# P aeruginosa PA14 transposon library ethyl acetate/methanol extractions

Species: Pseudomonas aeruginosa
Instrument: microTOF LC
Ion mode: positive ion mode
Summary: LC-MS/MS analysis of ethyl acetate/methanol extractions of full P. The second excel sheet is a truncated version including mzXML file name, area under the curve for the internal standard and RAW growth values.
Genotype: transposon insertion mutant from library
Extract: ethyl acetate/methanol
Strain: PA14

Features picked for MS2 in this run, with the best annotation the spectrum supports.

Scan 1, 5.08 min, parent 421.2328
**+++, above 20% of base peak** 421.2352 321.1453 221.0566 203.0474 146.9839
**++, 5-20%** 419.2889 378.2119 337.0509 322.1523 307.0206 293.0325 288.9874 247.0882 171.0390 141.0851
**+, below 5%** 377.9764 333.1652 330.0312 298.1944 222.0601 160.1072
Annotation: Likely formula C18H39O7P ([M+Na]+, ion C18H39NaO7P+). Estimated probability 0.97.
Annotated peaks: 146.9839 C4H4O4P+ | 321.1453 C12H27NaO6P+ | 421.2352 precursor
Candidates for C18H39O7P [M+Na]+, with the chance of each: Tri(butoxyethyl)phosphate, CCCCOCCOP(=O)(OCCOCCCC)OCCOCCCC: 17% | none of these: 83%

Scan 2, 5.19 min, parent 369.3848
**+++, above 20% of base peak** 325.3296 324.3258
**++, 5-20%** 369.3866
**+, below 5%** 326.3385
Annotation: Likely formula C23H48N2O ([M+H]+, ion C23H49N2O+). Class: Fatty Acyls. Estimated probability 0.95.
Annotated peaks: 324.3258 C21H42NO+ loss of C2H7N | 369.3866 precursor
Candidates for C23H48N2O [M+H]+, with the chance of each: Stearamidopropyl dimethylamine, CCCCCCCCCCCCCCCCCC(=O)NCCCN(C)C: 63% | none of these: 37%

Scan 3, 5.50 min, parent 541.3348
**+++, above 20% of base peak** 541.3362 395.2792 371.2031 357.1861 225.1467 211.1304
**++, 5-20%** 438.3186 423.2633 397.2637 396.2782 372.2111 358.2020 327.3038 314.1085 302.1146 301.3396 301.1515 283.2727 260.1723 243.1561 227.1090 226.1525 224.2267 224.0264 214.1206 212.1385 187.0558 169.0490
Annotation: Likely formula C27H50O9 ([M+Na]+, ion C27H50NaO9+). Estimated probability 0.94.
Annotated peaks: 227.1090 C15H15O2+ | 243.1561 C11H24NaO4+ | 301.1515 C11H25O9+ | 357.1861 C16H30NaO7+ | 423.2633 C20H39O9+ | 541.3362 precursor
Candidates for C27H50O9 [M+Na]+, with the chance of each: CCCCCCCCC(CC(=O)OC(CCCCCCC)CC(=O)O)OC1OC(C)C(O)C(O)C1O: 7% | CCCCCCCCC(CC(=O)O)OC(=O)CC(CCCCCCC)OC1OC(C)C(O)C(O)C1O (in silico): 6% | none of these: 87%

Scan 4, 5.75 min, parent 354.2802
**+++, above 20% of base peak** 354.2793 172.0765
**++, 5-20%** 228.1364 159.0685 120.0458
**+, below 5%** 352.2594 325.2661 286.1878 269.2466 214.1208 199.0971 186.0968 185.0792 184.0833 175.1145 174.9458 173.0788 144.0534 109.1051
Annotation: Likely formula C24H35NO ([M+H]+, ion C24H36NO+). Class: Quinolines and derivatives. Estimated probability 0.93.
Annotated peaks: 120.0458 C7H6NO+ | 172.0765 C11H10NO+ | 214.1208 C14H16NO+ | 228.1364 C15H18NO+ | 354.2793 precursor
Candidates for C24H35NO [M+H]+, with the chance of each: CCCCCCCCC=CCCCCCc1cc(=O)c2ccccc2[nH]1 (in silico): 12% | none of these: 88%
